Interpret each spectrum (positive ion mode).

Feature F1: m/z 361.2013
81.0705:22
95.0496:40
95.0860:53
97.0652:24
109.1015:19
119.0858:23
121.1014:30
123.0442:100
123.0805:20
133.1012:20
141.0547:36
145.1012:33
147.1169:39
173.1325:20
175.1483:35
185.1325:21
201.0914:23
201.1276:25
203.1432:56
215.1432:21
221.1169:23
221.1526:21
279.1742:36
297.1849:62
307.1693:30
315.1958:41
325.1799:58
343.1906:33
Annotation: Likely formula C21H28O5 ([M+H]+, ion C21H29O5+). Class: Prenol lipids. Observed at 778 s.
Assigned peaks: m/z 343.1906 C21H27O4+ loss of H2O | m/z 325.1799 C21H25O3+ loss of 2 H2O | m/z 315.1958 C20H27O3+ loss of CH2O2 | m/z 307.1693 C21H23O2+ loss of 3 H2O | m/z 297.1849 C20H25O2+ loss of CH2O2 + H2O | m/z 279.1742 C20H23O+ loss of CH6O4 | m/z 215.1432 C15H19O+ | m/z 203.1432 C14H19O+ | m/z 201.1276 C14H17O+ | m/z 201.0914 C13H13O2+ | m/z 185.1325 C14H17+ | m/z 175.1483 C13H19+ | m/z 173.1325 C13H17+ | m/z 147.1169 C11H15+ | m/z 145.1012 C11H13+ | m/z 141.0547 C7H9O3+ | m/z 133.1012 C10H13+ | m/z 123.0805 C8H11O+ | m/z 123.0442 C7H7O2+ | m/z 121.1014 C9H13+ | m/z 119.0858 C9H11+ | m/z 109.1015 C8H13+ | m/z 97.0652 C6H9O+ | m/z 95.0860 C7H11+ | m/z 95.0496 C6H7O+ | m/z 81.0705 C6H9+

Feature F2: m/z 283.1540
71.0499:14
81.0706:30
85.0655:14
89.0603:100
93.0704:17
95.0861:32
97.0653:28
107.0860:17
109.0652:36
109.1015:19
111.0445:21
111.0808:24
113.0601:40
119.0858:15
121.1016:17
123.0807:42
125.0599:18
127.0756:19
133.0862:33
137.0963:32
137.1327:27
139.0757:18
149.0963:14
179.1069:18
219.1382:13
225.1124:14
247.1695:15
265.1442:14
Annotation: Ion formula C15H23O5+; adduct and structure open. Observed at 766 s.
Assigned peaks: m/z 265.1442 C15H21O4+ loss of H2O | m/z 225.1124 C12H17O4+ loss of C3H6O | m/z 219.1382 C14H19O2+ loss of CH2O2 + H2O | m/z 179.1069 C11H15O2+ | m/z 149.0963 C10H13O+ | m/z 139.0757 C8H11O2+ | m/z 137.1327 C10H17+ | m/z 137.0963 C9H13O+ | m/z 133.0862 C6H13O3+ | m/z 127.0756 C7H11O2+ | m/z 125.0599 C7H9O2+ | m/z 123.0807 C8H11O+ | m/z 121.1016 C9H13+ | m/z 119.0858 C9H11+ | m/z 113.0601 C6H9O2+ | m/z 111.0808 C7H11O+ | m/z 111.0445 C6H7O2+ | m/z 109.1015 C8H13+ | m/z 109.0652 C7H9O+ | m/z 107.0860 C8H11+ | m/z 97.0653 C6H9O+ | m/z 95.0861 C7H11+ | m/z 93.0704 C7H9+ | m/z 89.0603 C4H9O2+ | m/z 85.0655 C5H9O+ | m/z 81.0706 C6H9+ | m/z 71.0499 C4H7O+

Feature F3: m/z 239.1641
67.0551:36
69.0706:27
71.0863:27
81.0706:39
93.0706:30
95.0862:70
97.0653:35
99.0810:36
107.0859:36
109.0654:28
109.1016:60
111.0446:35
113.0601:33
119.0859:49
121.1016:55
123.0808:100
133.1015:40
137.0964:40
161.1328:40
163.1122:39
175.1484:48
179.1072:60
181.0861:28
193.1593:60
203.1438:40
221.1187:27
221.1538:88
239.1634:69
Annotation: Unassigned. Observed at 781 s.

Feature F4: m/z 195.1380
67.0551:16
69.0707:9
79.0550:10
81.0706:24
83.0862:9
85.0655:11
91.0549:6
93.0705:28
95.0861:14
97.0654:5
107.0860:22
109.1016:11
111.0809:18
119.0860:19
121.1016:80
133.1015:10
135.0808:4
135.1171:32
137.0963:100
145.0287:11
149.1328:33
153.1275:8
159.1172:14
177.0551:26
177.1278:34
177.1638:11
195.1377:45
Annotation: Ion formula C12H19O2+; adduct and structure open. Observed at 771 s.
Assigned peaks: m/z 195.1377 precursor | m/z 177.1278 C12H17O+ loss of H2O | m/z 159.1172 C12H15+ loss of 2 H2O | m/z 153.1275 C10H17O+ loss of C2H2O | m/z 149.1328 C11H17+ loss of CH2O2 | m/z 137.0963 C9H13O+ loss of C3H6O | m/z 135.1171 C10H15+ loss of C2H4O2 | m/z 135.0808 C9H11O+ loss of C3H8O | m/z 133.1015 C10H13+ loss of C2H6O2 | m/z 121.1016 C9H13+ loss of C3H6O2 | m/z 119.0860 C9H11+ loss of C3H8O2 | m/z 111.0809 C7H11O+ loss of C5H8O | m/z 109.1016 C8H13+ loss of C4H6O2 | m/z 107.0860 C8H11+ loss of C4H8O2 | m/z 97.0654 C6H9O+ loss of C6H10O | m/z 95.0861 C7H11+ | m/z 93.0705 C7H9+ | m/z 91.0549 C7H7+ | m/z 85.0655 C5H9O+ | m/z 83.0862 C6H11+ | m/z 81.0706 C6H9+ | m/z 79.0550 C6H7+ | m/z 69.0707 C5H9+ | m/z 67.0551 C5H7+

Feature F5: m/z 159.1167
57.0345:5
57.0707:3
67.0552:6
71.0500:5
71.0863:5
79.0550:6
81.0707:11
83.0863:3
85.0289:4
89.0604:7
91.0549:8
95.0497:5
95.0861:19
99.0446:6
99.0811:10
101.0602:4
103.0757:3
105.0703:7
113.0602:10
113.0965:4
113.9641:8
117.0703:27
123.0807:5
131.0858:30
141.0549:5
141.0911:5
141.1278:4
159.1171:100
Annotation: Ion formula C12H15+; adduct and structure open. Observed at 765 s.
Assigned peaks: m/z 159.1171 precursor | m/z 131.0858 C10H11+ loss of C2H4 | m/z 117.0703 C9H9+ loss of C3H6 | m/z 105.0703 C8H9+ loss of C4H6 | m/z 95.0861 C7H11+ loss of C5H4 | m/z 91.0549 C7H7+ loss of C5H8 | m/z 83.0863 C6H11+ loss of C6H4 | m/z 81.0707 C6H9+ loss of C6H6 | m/z 79.0550 C6H7+ loss of C6H8 | m/z 71.0863 C5H11+ loss of C7H4 | m/z 67.0552 C5H7+ loss of C7H8 | m/z 57.0707 C4H9+

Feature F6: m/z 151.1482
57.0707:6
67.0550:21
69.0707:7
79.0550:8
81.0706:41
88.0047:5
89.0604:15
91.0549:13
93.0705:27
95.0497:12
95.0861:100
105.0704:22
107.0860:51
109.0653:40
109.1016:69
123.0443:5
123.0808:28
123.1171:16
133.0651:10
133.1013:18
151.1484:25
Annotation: Ion formula C11H19+; adduct and structure open. Observed at 779 s.
Assigned peaks: m/z 151.1484 precursor | m/z 123.1171 C9H15+ loss of C2H4 | m/z 109.1016 C8H13+ loss of C3H6 | m/z 107.0860 C8H11+ loss of C3H8 | m/z 95.0861 C7H11+ loss of C4H8 | m/z 93.0705 C7H9+ loss of C4H10 | m/z 81.0706 C6H9+ loss of C5H10 | m/z 79.0550 C6H7+ loss of C5H12 | m/z 69.0707 C5H9+ loss of C6H10 | m/z 67.0550 C5H7+ loss of C6H12 | m/z 57.0707 C4H9+ loss of C7H10

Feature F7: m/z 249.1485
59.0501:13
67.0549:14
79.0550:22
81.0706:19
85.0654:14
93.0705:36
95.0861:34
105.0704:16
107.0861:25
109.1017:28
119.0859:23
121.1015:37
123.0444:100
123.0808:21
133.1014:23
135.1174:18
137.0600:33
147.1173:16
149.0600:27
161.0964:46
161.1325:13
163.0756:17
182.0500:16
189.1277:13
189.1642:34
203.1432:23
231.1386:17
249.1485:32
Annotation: Ion formula C15H21O3+; adduct and structure open. Observed at 778 s.
Assigned peaks: m/z 249.1485 precursor | m/z 231.1386 C15H19O2+ loss of H2O | m/z 203.1432 C14H19O+ loss of CH2O2 | m/z 189.1277 C13H17O+ loss of C2H4O2 | m/z 163.0756 C10H11O2+ loss of C5H10O | m/z 161.1325 C12H17+ loss of C3H4O3 | m/z 161.0964 C11H13O+ loss of C4H8O2 | m/z 149.0600 C9H9O2+ | m/z 147.1173 C11H15+ | m/z 137.0600 C8H9O2+ | m/z 135.1174 C10H15+ | m/z 133.1014 C10H13+ | m/z 123.0808 C8H11O+ | m/z 123.0444 C7H7O2+ | m/z 121.1015 C9H13+ | m/z 119.0859 C9H11+ | m/z 109.1017 C8H13+ | m/z 107.0861 C8H11+ | m/z 105.0704 C8H9+ | m/z 95.0861 C7H11+ | m/z 93.0705 C7H9+ | m/z 85.0654 C5H9O+ | m/z 81.0706 C6H9+ | m/z 79.0550 C6H7+ | m/z 67.0549 C5H7+ | m/z 59.0501 C3H7O+

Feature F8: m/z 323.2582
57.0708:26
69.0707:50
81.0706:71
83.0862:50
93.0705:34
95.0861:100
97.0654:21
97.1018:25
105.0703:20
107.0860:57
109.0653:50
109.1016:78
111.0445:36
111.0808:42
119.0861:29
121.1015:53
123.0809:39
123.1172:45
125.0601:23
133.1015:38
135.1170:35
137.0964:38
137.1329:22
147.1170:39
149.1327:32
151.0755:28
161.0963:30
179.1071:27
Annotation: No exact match. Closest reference: FA 20:4 ([M+H]+ 305.2475), shifted by +18.0106 (+H2O). That gives C20H35O3+. Suggests water added: a hydrated form, or a less dehydrated ion of the same compound. The scaffold is a hypothesis. Observed at 776 s.
Assigned peaks: m/z 179.1071 C11H15O2+ | m/z 161.0963 C11H13O+ | m/z 149.1327 C11H17+ | m/z 147.1170 C11H15+ | m/z 137.0964 C9H13O+ | m/z 135.1170 C10H15+ | m/z 133.1015 C10H13+ | m/z 123.1172 C9H15+ | m/z 123.0809 C8H11O+ | m/z 121.1015 C9H13+ | m/z 119.0861 C9H11+ | m/z 111.0808 C7H11O+ | m/z 109.1016 C8H13+ | m/z 109.0653 C7H9O+ | m/z 107.0860 C8H11+ | m/z 105.0703 C8H9+ | m/z 97.1018 C7H13+ | m/z 97.0654 C6H9O+ | m/z 95.0861 C7H11+ | m/z 93.0705 C7H9+ | m/z 83.0862 C6H11+ | m/z 81.0706 C6H9+ | m/z 69.0707 C5H9+ | m/z 57.0708 C4H9+

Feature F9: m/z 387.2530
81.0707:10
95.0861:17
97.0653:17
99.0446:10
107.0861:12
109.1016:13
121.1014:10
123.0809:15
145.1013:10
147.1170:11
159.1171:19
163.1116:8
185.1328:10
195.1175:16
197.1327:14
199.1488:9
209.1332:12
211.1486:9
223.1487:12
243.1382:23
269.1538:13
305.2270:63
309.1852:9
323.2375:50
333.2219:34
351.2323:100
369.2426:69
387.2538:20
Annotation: Ion formula C24H35O4+; adduct and structure open. Class: Steroids and steroid derivatives. May be an in-source fragment. Observed at 765 s.
Assigned peaks: m/z 387.2538 precursor | m/z 369.2426 C24H33O3+ loss of H2O | m/z 351.2323 C24H31O2+ loss of 2 H2O | m/z 333.2219 C24H29O+ loss of 3 H2O | m/z 323.2375 C23H31O+ loss of CH2O2 + H2O | m/z 309.1852 C21H25O2+ loss of C3H10O2 | m/z 305.2270 C23H29+ loss of CH6O4 | m/z 269.1538 C18H21O2+ | m/z 243.1382 C16H19O2+ | m/z 223.1487 C17H19+ | m/z 211.1486 C16H19+ | m/z 209.1332 C16H17+ | m/z 199.1488 C15H19+ | m/z 197.1327 C15H17+ | m/z 195.1175 C15H15+ | m/z 185.1328 C14H17+ | m/z 163.1116 C11H15O+ | m/z 159.1171 C12H15+ | m/z 147.1170 C11H15+ | m/z 145.1013 C11H13+ | m/z 123.0809 C8H11O+ | m/z 121.1014 C9H13+ | m/z 109.1016 C8H13+ | m/z 107.0861 C8H11+ | m/z 99.0446 C5H7O2+ | m/z 97.0653 C6H9O+ | m/z 95.0861 C7H11+ | m/z 81.0707 C6H9+

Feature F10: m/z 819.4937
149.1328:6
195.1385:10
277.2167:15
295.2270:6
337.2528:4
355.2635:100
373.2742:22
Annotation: Unknown. Observed at 768 s.

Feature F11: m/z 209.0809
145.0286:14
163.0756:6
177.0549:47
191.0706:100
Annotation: Likely formula C11H12O4 ([M+H]+, ion C11H13O4+). Observed at 782 s.
Structure candidates for C11H12O4 [M+H]+, most likely first: 15% Sinapaldehyde, COc1cc(C=CC=O)cc(OC)c1O | 3% 3,4-Dimethoxycinnamic acid, COc1ccc(C=CC(=O)O)cc1OC | 82% something else
Assigned peaks: m/z 191.0706 C11H11O3+ loss of H2O | m/z 177.0549 C10H9O3+ loss of CH4O | m/z 163.0756 C10H11O2+ loss of CH2O2 | m/z 145.0286 C9H5O2+ loss of C2H8O2

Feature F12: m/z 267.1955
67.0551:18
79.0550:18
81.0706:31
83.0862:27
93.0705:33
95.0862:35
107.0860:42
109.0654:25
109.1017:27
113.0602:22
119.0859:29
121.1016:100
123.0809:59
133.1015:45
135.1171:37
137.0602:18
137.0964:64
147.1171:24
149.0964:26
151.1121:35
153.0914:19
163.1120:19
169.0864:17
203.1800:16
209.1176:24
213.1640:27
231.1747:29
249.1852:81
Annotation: Ion formula C16H27O3+; adduct and structure open. Observed at 770 s.
Assigned peaks: m/z 249.1852 C16H25O2+ loss of H2O | m/z 231.1747 C16H23O+ loss of 2 H2O | m/z 213.1640 C16H21+ loss of 3 H2O | m/z 209.1176 C12H17O3+ loss of C4H10 | m/z 203.1800 C15H23+ loss of CH2O2 + H2O | m/z 169.0864 C9H13O3+ loss of C7H14 | m/z 163.1120 C11H15O+ | m/z 153.0914 C9H13O2+ | m/z 151.1121 C10H15O+ | m/z 149.0964 C10H13O+ | m/z 147.1171 C11H15+ | m/z 137.0964 C9H13O+ | m/z 137.0602 C8H9O2+ | m/z 135.1171 C10H15+ | m/z 133.1015 C10H13+ | m/z 123.0809 C8H11O+ | m/z 121.1016 C9H13+ | m/z 119.0859 C9H11+ | m/z 113.0602 C6H9O2+ | m/z 109.1017 C8H13+ | m/z 109.0654 C7H9O+ | m/z 107.0860 C8H11+ | m/z 95.0862 C7H11+ | m/z 93.0705 C7H9+ | m/z 83.0862 C6H11+ | m/z 81.0706 C6H9+ | m/z 79.0550 C6H7+ | m/z 67.0551 C5H7+

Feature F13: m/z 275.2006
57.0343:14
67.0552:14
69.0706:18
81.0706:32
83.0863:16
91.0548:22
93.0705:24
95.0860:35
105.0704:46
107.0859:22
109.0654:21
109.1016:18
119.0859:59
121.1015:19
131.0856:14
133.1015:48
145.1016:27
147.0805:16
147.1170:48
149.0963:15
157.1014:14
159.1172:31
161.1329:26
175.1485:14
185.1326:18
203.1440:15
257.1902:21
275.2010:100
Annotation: Ion formula C18H27O2+; adduct and structure open. Class: Fatty Acyls. Observed at 776 s.
Assigned peaks: m/z 275.2010 precursor | m/z 257.1902 C18H25O+ loss of H2O | m/z 203.1440 C14H19O+ loss of C4H8O | m/z 185.1326 C14H17+ loss of C4H10O2 | m/z 175.1485 C13H19+ | m/z 161.1329 C12H17+ | m/z 159.1172 C12H15+ | m/z 157.1014 C12H13+ | m/z 149.0963 C10H13O+ | m/z 147.1170 C11H15+ | m/z 147.0805 C10H11O+ | m/z 145.1016 C11H13+ | m/z 133.1015 C10H13+ | m/z 131.0856 C10H11+ | m/z 121.1015 C9H13+ | m/z 119.0859 C9H11+ | m/z 109.1016 C8H13+ | m/z 109.0654 C7H9O+ | m/z 107.0859 C8H11+ | m/z 105.0704 C8H9+ | m/z 95.0860 C7H11+ | m/z 93.0705 C7H9+ | m/z 91.0548 C7H7+ | m/z 83.0863 C6H11+ | m/z 81.0706 C6H9+ | m/z 69.0706 C5H9+ | m/z 67.0552 C5H7+ | m/z 57.0343 C3H5O+

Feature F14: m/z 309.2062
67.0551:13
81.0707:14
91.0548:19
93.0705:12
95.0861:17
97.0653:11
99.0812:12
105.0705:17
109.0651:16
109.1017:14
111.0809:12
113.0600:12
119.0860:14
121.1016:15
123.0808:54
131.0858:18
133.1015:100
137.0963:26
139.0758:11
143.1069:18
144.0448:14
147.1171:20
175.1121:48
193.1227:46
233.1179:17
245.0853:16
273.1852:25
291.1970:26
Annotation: Ion formula C18H29O4+; adduct and structure open. Observed at 773 s.
Assigned peaks: m/z 291.1970 C18H27O3+ loss of H2O | m/z 273.1852 C18H25O2+ loss of 2 H2O | m/z 193.1227 C12H17O2+ | m/z 175.1121 C12H15O+ | m/z 147.1171 C11H15+ | m/z 143.1069 C8H15O2+ | m/z 139.0758 C8H11O2+ | m/z 137.0963 C9H13O+ | m/z 133.1015 C10H13+ | m/z 131.0858 C10H11+ | m/z 123.0808 C8H11O+ | m/z 121.1016 C9H13+ | m/z 119.0860 C9H11+ | m/z 113.0600 C6H9O2+ | m/z 111.0809 C7H11O+ | m/z 109.1017 C8H13+ | m/z 109.0651 C7H9O+ | m/z 105.0705 C8H9+ | m/z 99.0812 C6H11O+ | m/z 97.0653 C6H9O+ | m/z 95.0861 C7H11+ | m/z 93.0705 C7H9+ | m/z 91.0548 C7H7+ | m/z 81.0707 C6H9+ | m/z 67.0551 C5H7+

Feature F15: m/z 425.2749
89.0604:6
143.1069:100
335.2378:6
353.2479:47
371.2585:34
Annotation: No annotation. Observed at 782 s.

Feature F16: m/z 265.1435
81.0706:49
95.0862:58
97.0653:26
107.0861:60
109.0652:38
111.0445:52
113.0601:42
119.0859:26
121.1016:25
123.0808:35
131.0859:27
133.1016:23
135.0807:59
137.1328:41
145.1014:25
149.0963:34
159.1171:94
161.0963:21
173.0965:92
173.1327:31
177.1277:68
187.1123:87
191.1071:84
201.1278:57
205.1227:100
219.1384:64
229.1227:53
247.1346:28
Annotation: Ion formula C15H21O4+; adduct and structure open. Observed at 766 s.
Assigned peaks: m/z 247.1346 C15H19O3+ loss of H2O | m/z 229.1227 C15H17O2+ loss of 2 H2O | m/z 219.1384 C14H19O2+ loss of CH2O2 | m/z 205.1227 C13H17O2+ loss of C2H4O2 | m/z 201.1278 C14H17O+ loss of CH2O2 + H2O | m/z 191.1071 C12H15O2+ loss of C3H6O2 | m/z 187.1123 C13H15O+ loss of C2H6O3 | m/z 177.1277 C12H17O+ loss of C3H4O3 | m/z 173.1327 C13H17+ loss of C2H4O4 | m/z 173.0965 C12H13O+ loss of C3H8O3 | m/z 161.0963 C11H13O+ | m/z 159.1171 C12H15+ | m/z 149.0963 C10H13O+ | m/z 145.1014 C11H13+ | m/z 137.1328 C10H17+ | m/z 135.0807 C9H11O+ | m/z 133.1016 C10H13+ | m/z 131.0859 C10H11+ | m/z 123.0808 C8H11O+ | m/z 121.1016 C9H13+ | m/z 119.0859 C9H11+ | m/z 113.0601 C6H9O2+ | m/z 111.0445 C6H7O2+ | m/z 109.0652 C7H9O+ | m/z 107.0861 C8H11+ | m/z 97.0653 C6H9O+ | m/z 95.0862 C7H11+ | m/z 81.0706 C6H9+

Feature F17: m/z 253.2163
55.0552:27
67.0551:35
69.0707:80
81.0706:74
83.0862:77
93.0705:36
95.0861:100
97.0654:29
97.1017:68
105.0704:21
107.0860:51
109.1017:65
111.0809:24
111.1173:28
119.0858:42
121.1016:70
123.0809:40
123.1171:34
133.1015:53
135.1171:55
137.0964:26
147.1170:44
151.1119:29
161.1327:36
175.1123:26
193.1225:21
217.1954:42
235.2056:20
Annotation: Ion formula C16H29O2+; adduct and structure open. Class: Fatty Acyls. Observed at 783 s.
Assigned peaks: m/z 235.2056 C16H27O+ loss of H2O | m/z 217.1954 C16H25+ loss of 2 H2O | m/z 151.1119 C10H15O+ | m/z 137.0964 C9H13O+ | m/z 135.1171 C10H15+ | m/z 133.1015 C10H13+ | m/z 123.1171 C9H15+ | m/z 123.0809 C8H11O+ | m/z 121.1016 C9H13+ | m/z 119.0858 C9H11+ | m/z 111.1173 C8H15+ | m/z 111.0809 C7H11O+ | m/z 109.1017 C8H13+ | m/z 107.0860 C8H11+ | m/z 105.0704 C8H9+ | m/z 97.1017 C7H13+ | m/z 97.0654 C6H9O+ | m/z 95.0861 C7H11+ | m/z 93.0705 C7H9+ | m/z 83.0862 C6H11+ | m/z 81.0706 C6H9+ | m/z 69.0707 C5H9+ | m/z 67.0551 C5H7+ | m/z 55.0552 C4H7+

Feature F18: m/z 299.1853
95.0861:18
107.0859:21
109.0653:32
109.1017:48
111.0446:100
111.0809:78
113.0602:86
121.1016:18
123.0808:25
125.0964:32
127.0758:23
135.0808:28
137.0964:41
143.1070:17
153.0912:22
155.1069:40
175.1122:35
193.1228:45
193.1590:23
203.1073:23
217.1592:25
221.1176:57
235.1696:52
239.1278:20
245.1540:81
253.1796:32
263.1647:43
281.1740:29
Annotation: Ion formula C16H27O5+; adduct and structure open. Observed at 771 s.
Assigned peaks: m/z 263.1647 C16H23O3+ loss of 2 H2O | m/z 245.1540 C16H21O2+ loss of 3 H2O | m/z 239.1278 C13H19O4+ loss of C3H8O | m/z 235.1696 C15H23O2+ loss of CH2O2 + H2O | m/z 221.1176 C13H17O3+ loss of C3H10O2 | m/z 217.1592 C15H21O+ loss of CH6O4 | m/z 203.1073 C13H15O2+ loss of C3H12O3 | m/z 193.1590 C13H21O+ | m/z 193.1228 C12H17O2+ | m/z 155.1069 C9H15O2+ | m/z 153.0912 C9H13O2+ | m/z 143.1070 C8H15O2+ | m/z 137.0964 C9H13O+ | m/z 135.0808 C9H11O+ | m/z 127.0758 C7H11O2+ | m/z 125.0964 C8H13O+ | m/z 123.0808 C8H11O+ | m/z 121.1016 C9H13+ | m/z 113.0602 C6H9O2+ | m/z 111.0809 C7H11O+ | m/z 111.0446 C6H7O2+ | m/z 109.1017 C8H13+ | m/z 109.0653 C7H9O+ | m/z 107.0859 C8H11+ | m/z 95.0861 C7H11+

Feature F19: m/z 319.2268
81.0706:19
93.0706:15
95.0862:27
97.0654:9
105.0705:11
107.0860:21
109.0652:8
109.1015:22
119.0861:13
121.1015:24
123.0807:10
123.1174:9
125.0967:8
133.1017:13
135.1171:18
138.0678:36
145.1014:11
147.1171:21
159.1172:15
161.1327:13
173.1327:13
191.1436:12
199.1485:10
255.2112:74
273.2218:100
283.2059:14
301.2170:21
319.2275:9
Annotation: Ion formula C20H31O3+; adduct and structure open. Observed at 769 s.
Assigned peaks: m/z 319.2275 precursor | m/z 301.2170 C20H29O2+ loss of H2O | m/z 283.2059 C20H27O+ loss of 2 H2O | m/z 273.2218 C19H29O+ loss of CH2O2 | m/z 255.2112 C19H27+ loss of CH2O2 + H2O | m/z 199.1485 C15H19+ | m/z 191.1436 C13H19O+ | m/z 173.1327 C13H17+ | m/z 161.1327 C12H17+ | m/z 159.1172 C12H15+ | m/z 147.1171 C11H15+ | m/z 145.1014 C11H13+ | m/z 138.0678 C8H10O2+• | m/z 135.1171 C10H15+ | m/z 133.1017 C10H13+ | m/z 125.0967 C8H13O+ | m/z 123.1174 C9H15+ | m/z 123.0807 C8H11O+ | m/z 121.1015 C9H13+ | m/z 119.0861 C9H11+ | m/z 109.1015 C8H13+ | m/z 109.0652 C7H9O+ | m/z 107.0860 C8H11+ | m/z 105.0705 C8H9+ | m/z 97.0654 C6H9O+ | m/z 95.0862 C7H11+ | m/z 93.0706 C7H9+ | m/z 81.0706 C6H9+

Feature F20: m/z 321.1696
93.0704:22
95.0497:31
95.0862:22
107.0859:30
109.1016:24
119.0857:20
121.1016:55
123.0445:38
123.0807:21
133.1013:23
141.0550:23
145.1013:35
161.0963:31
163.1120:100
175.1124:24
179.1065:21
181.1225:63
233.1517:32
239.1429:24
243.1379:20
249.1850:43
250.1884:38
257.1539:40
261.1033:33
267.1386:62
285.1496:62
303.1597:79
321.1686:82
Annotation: No confident match or formula. Observed at 774 s.

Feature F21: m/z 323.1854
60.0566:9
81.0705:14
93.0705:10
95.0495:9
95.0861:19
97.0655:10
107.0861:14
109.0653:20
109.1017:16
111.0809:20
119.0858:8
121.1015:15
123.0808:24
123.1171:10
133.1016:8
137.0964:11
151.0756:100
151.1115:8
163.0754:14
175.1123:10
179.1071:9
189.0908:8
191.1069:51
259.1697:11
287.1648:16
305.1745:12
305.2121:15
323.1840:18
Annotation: Likely formula C18H26O5 ([M+H]+, ion C18H27O5+). Observed at 769 s.
Assigned peaks: m/z 323.1840 precursor | m/z 305.1745 C18H25O4+ loss of H2O | m/z 287.1648 C18H23O3+ loss of 2 H2O | m/z 259.1697 C17H23O2+ loss of CH2O2 + H2O | m/z 191.1069 C12H15O2+ | m/z 179.1071 C11H15O2+ | m/z 175.1123 C12H15O+ | m/z 163.0754 C10H11O2+ | m/z 151.1115 C10H15O+ | m/z 151.0756 C9H11O2+ | m/z 137.0964 C9H13O+ | m/z 133.1016 C10H13+ | m/z 123.1171 C9H15+ | m/z 123.0808 C8H11O+ | m/z 121.1015 C9H13+ | m/z 119.0858 C9H11+ | m/z 111.0809 C7H11O+ | m/z 109.1017 C8H13+ | m/z 109.0653 C7H9O+ | m/z 107.0861 C8H11+ | m/z 97.0655 C6H9O+ | m/z 95.0861 C7H11+ | m/z 95.0495 C6H7O+ | m/z 93.0705 C7H9+ | m/z 81.0705 C6H9+

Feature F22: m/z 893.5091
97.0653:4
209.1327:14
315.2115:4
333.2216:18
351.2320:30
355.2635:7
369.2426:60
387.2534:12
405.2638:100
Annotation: No confident match or formula. Observed at 771 s.

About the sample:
Sample origin: Mus musculus
Mass spectrometer: Q-Exactive
Study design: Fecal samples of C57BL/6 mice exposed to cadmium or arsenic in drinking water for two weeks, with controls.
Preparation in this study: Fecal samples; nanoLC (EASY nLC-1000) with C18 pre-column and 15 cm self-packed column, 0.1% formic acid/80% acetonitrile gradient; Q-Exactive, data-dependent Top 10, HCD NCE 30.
Sample metadata: method: nanoLC Q-Exactive positive DDA; time: 2 weeks exposure; material: feces; medium: drinking water; strain: C57BL/6
Data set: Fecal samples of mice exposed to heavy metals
